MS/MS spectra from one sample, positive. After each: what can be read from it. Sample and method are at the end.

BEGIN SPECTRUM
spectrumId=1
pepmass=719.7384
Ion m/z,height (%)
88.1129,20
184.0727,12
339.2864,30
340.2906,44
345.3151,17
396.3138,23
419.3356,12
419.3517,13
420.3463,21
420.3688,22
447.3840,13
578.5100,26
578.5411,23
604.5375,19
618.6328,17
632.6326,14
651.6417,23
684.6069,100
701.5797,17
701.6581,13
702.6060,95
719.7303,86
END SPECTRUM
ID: No annotation. RT 8.6 min.

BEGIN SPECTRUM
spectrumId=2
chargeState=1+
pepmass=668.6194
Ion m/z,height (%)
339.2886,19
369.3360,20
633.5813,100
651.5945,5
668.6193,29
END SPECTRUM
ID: Head-group and chain ions give diacylglycerol: DG 18:1_20:0, C41H78O5, [M+NH4]+. RT 8.9 min.
Annotated peaks: 668.6193 = C41H82NO5+ (precursor); 651.5945 = C41H79O5+; 633.5813 = C41H77O4+; 369.3360 = C23H45O3+; 339.2886 = C21H39O3+

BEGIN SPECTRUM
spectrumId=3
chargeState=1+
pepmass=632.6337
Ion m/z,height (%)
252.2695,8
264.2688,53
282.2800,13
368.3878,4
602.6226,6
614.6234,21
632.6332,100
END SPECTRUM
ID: Ion formula C42H82NO2+; adduct and structure open. Likely class: Sphingolipids. RT 8.9 min.
Annotated peaks: 632.6332 = C42H82NO2+ (precursor); 614.6234 = C42H80NO+; 602.6226 = C41H80NO+; 368.3878 = C24H50NO+; 282.2800 = C18H36NO+; 264.2688 = C18H34N+; 252.2695 = C17H34N+

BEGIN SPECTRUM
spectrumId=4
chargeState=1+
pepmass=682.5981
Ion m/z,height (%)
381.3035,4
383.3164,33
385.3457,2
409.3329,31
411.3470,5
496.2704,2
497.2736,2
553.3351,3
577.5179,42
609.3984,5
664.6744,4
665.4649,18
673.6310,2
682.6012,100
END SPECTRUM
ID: triacylglycerol; TG 38:1; C41H76O6; [M+NH4]+. RT 8.9 min.
Annotated peaks: 682.6012 = C41H80NO6+ (precursor); 577.5179 = C37H69O4+; 411.3470 = C25H47O4+; 409.3329 = C25H45O4+; 383.3164 = C23H43O4+

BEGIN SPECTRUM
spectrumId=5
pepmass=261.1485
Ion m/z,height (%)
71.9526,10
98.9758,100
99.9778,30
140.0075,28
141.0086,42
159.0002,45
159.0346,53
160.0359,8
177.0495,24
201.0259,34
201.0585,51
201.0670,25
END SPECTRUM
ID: Unknown. RT 8.7 min.

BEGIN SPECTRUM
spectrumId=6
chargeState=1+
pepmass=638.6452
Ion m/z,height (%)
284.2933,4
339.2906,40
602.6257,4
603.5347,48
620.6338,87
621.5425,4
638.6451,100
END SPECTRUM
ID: Ion C41H84NO3+, likely [M+H]+ of C41H83NO3; structure open. Likely class: Sphingolipids. RT 8.8 min.
Annotated peaks: 638.6451 = C41H84NO3+ (precursor); 620.6338 = C41H82NO2+; 602.6257 = C41H80NO+; 339.2906 = C21H39O3+; 284.2933 = C18H38NO+

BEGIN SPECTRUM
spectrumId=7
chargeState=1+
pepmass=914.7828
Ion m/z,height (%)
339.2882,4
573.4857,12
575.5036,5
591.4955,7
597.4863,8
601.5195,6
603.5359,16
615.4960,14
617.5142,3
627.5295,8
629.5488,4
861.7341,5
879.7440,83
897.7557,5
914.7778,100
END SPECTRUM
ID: Best ion formula, uncertain: C57H104NO7+. RT 9.2 min.
Annotated peaks: 914.7778 = C57H104NO7+ (precursor); 897.7557 = C57H101O7+; 879.7440 = C57H99O6+; 861.7341 = C57H97O5+; 629.5488 = C41H73O4+; 617.5142 = C39H69O5+; 615.4960 = C39H67O5+; 603.5359 = C39H71O4+; 601.5195 = C39H69O4+; 597.4863 = C39H65O4+; 591.4955 = C37H67O5+; 575.5036 = C37H67O4+; 573.4857 = C37H65O4+; 339.2882 = C21H39O3+

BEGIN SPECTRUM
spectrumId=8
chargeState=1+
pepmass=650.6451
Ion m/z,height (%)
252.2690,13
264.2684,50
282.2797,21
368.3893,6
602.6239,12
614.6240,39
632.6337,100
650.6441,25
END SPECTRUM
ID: Cer 18:1;O2/24:0, C42H83NO3, [M+H]+; ceramide by its class-specific fragments. Double-bond positions are not determined. RT 8.9 min.
Annotated peaks: 650.6441 = C42H84NO3+ (precursor); 632.6337 = C42H82NO2+; 614.6240 = C42H80NO+; 602.6239 = C41H80NO+; 368.3893 = C24H50NO+; 282.2797 = C18H36NO+; 264.2684 = C18H34N+; 252.2690 = C17H34N+

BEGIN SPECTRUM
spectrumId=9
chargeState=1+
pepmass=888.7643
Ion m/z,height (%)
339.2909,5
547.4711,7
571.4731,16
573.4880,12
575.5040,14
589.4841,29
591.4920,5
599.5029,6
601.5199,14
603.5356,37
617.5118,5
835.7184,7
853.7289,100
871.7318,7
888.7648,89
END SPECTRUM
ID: Ion C55H102NO7+, likely [M+NH4]+ of C55H98O7; structure open. Likely class: Glycerolipids. RT 9.2 min.
Annotated peaks: 888.7648 = C55H102NO7+ (precursor); 853.7289 = C55H97O6+; 835.7184 = C55H95O5+; 617.5118 = C39H69O5+; 603.5356 = C39H71O4+; 601.5199 = C39H69O4+; 599.5029 = C39H67O4+; 589.4841 = C37H65O5+; 575.5040 = C37H67O4+; 573.4880 = C37H65O4+; 571.4731 = C37H63O4+; 547.4711 = C35H63O4+; 339.2909 = C21H39O3+

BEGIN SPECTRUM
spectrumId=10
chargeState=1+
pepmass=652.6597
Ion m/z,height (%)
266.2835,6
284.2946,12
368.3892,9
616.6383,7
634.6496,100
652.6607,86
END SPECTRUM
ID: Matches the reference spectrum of Cer 42:0;O2: C42H85NO3, ion [M+H]+. Only the total of carbons and double bonds is known. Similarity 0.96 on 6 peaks. RT 9.0 min.
Annotated peaks: 652.6607 = C42H86NO3+ (precursor); 634.6496 = C42H84NO2+; 616.6383 = C42H82NO+; 368.3892 = C24H50NO+; 284.2946 = C18H38NO+; 266.2835 = C18H36N+

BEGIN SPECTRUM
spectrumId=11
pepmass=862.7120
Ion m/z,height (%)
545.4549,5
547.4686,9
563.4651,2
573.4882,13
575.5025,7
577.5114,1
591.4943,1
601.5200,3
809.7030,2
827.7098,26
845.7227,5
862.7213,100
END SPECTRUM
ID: No annotation. RT 8.8 min.

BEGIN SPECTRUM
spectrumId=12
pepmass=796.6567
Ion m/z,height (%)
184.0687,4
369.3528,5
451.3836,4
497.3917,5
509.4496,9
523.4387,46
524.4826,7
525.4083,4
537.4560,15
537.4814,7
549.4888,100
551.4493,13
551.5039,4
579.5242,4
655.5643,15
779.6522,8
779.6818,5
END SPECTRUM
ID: Unassigned. RT 9.0 min.

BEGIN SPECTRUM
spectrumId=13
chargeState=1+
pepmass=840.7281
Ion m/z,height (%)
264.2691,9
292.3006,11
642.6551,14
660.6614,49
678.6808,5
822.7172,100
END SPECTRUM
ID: Ion C50H98NO8+, likely [M+H]+ of C50H97NO8; structure open. Likely class: Sphingolipids. RT 8.8 min.
Annotated peaks: 822.7172 = C50H96NO7+; 642.6551 = C44H84NO+; 292.3006 = C20H38N+; 264.2691 = C18H34N+

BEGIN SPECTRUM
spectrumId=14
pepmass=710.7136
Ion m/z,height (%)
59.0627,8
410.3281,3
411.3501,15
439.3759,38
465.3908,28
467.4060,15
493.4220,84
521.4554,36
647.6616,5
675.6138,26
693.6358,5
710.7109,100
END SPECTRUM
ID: Not annotated. RT 9.1 min.

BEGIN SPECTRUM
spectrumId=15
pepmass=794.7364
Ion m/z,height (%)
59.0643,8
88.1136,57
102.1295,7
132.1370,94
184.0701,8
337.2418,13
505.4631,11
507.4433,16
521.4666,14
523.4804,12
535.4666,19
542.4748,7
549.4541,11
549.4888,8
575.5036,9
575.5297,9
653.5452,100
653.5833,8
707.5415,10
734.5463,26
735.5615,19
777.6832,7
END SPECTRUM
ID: No annotation. RT 9.2 min.

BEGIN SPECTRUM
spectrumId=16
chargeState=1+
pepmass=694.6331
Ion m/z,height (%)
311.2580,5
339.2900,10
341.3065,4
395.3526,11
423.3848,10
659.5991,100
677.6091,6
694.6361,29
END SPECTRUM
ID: Ion C43H84NO5+, likely [M+NH4]+ of C43H80O5; structure open. Likely class: Glycerolipids. RT 9.0 min.
Annotated peaks: 694.6361 = C43H84NO5+ (precursor); 677.6091 = C43H81O5+; 659.5991 = C43H79O4+; 423.3848 = C27H51O3+; 395.3526 = C25H47O3+; 341.3065 = C21H41O3+; 339.2900 = C21H39O3+; 311.2580 = C19H35O3+

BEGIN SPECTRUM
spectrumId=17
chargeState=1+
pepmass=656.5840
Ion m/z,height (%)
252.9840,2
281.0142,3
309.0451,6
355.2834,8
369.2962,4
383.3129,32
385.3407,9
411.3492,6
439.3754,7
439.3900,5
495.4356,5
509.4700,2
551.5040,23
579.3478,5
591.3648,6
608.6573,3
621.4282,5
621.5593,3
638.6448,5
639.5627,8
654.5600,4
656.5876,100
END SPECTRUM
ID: triacylglycerol; TG 36:0; C39H74O6; [M+NH4]+. RT 8.8 min.
Annotated peaks: 656.5876 = C39H78NO6+ (precursor); 551.5040 = C35H67O4+; 509.4700 = C36H61O+; 411.3492 = C25H47O4+; 355.2834 = C21H39O4+

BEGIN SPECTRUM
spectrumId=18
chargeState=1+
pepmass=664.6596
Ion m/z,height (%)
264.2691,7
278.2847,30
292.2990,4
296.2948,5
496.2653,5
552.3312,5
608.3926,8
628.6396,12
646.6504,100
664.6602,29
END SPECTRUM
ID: Ion C43H86NO3+, likely [M+H]+ of C43H85NO3; structure open. Likely class: Sphingolipids. RT 9.1 min.
Annotated peaks: 664.6602 = C43H86NO3+ (precursor); 646.6504 = C43H84NO2+; 628.6396 = C43H82NO+; 296.2948 = C19H38NO+; 292.2990 = C20H38N+; 278.2847 = C19H36N+; 264.2691 = C18H34N+

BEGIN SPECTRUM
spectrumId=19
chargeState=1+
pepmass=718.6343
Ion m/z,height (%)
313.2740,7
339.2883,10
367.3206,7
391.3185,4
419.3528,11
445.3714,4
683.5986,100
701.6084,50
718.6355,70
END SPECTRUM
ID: Best ion formula, uncertain: C45H84NO5+. RT 8.8 min.
Annotated peaks: 718.6355 = C45H84NO5+ (precursor); 701.6084 = C45H81O5+; 683.5986 = C45H79O4+; 419.3528 = C27H47O3+; 391.3185 = C25H43O3+; 367.3206 = C23H43O3+; 339.2883 = C21H39O3+; 313.2740 = C19H37O3+

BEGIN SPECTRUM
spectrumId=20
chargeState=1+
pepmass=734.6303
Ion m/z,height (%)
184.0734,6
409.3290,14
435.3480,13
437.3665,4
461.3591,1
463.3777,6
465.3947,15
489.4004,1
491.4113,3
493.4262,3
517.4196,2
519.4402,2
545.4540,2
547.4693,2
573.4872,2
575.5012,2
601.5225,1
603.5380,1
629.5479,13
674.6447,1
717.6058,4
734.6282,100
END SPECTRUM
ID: triacylglycerol; TG 42:3; C45H80O6; [M+NH4]+. Sum composition; the individual chains are not resolved. RT 9.1 min.
Annotated peaks: 734.6282 = C45H84NO6+ (precursor); 717.6058 = C45H81O6+; 629.5479 = C41H73O4+; 575.5012 = C37H67O4+; 573.4872 = C37H65O4+; 547.4693 = C35H63O4+; 545.4540 = C35H61O4+; 519.4402 = C33H59O4+; 493.4262 = C31H57O4+; 491.4113 = C31H55O4+; 465.3947 = C29H53O4+; 463.3777 = C29H51O4+; 435.3480 = C27H47O4+; 409.3290 = C25H45O4+

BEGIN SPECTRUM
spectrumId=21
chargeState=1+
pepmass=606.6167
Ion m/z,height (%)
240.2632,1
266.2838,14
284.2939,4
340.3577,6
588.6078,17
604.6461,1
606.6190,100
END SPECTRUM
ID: Ion formula C40H80NO2+; adduct and structure open. Likely class: Sphingolipids. RT 8.6 min.
Annotated peaks: 606.6190 = C40H80NO2+ (precursor); 588.6078 = C40H78NO+; 340.3577 = C22H46NO+; 284.2939 = C18H38NO+; 266.2838 = C18H36N+

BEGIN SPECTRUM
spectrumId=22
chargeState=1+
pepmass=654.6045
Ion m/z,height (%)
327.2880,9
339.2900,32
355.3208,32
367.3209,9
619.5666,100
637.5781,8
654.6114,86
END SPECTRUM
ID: Level 3: DG 18:1_19:0 | C40H76O5 | [M+NH4]+. RT 8.6 min.
Annotated peaks: 637.5781 = C40H77O5+; 619.5666 = C40H75O4+; 367.3209 = C23H43O3+; 355.3208 = C22H43O3+; 339.2900 = C21H39O3+; 327.2880 = C20H39O3+

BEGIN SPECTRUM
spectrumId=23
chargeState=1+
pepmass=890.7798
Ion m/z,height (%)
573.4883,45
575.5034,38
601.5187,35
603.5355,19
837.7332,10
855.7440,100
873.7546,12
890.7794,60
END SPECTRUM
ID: Best ion formula, uncertain: C55H104NO7+. RT 9.2 min.
Annotated peaks: 890.7794 = C55H104NO7+ (precursor); 873.7546 = C55H101O7+; 855.7440 = C55H99O6+; 837.7332 = C55H97O5+; 603.5355 = C39H71O4+; 601.5187 = C39H69O4+; 575.5034 = C37H67O4+; 573.4883 = C37H65O4+

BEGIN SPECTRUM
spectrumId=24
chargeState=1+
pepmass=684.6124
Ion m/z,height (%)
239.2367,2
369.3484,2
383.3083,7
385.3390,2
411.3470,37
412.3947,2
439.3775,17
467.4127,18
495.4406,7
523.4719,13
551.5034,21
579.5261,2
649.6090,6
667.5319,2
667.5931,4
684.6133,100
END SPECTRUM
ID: [M+NH4]+ of TG 38:0, C41H78O6 (rule-based lipid annotation). Sum composition; the individual chains are not resolved. RT 9.1 min.
Annotated peaks: 684.6133 = C41H82NO6+ (precursor); 551.5034 = C35H67O4+; 523.4719 = C33H63O4+; 495.4406 = C31H59O4+; 439.3775 = C27H51O4+; 411.3470 = C25H47O4+; 239.2367 = C16H31O+

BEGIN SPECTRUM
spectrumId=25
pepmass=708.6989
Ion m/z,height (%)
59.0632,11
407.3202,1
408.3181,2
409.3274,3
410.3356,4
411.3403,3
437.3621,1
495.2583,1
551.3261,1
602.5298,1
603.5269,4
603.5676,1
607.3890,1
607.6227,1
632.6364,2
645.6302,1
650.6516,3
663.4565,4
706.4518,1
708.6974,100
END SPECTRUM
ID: Unassigned. RT 8.6 min.

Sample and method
Organism or sample type: Homo sapiens
This injection: method: positive mode QTOF; genotype: empty vector; medium: delipidated serum DMEM; strain: HuH-7_Lok; treatment: BSA-oleic acid; material: cells; dose: 200 uM; time: 24 hours
Title: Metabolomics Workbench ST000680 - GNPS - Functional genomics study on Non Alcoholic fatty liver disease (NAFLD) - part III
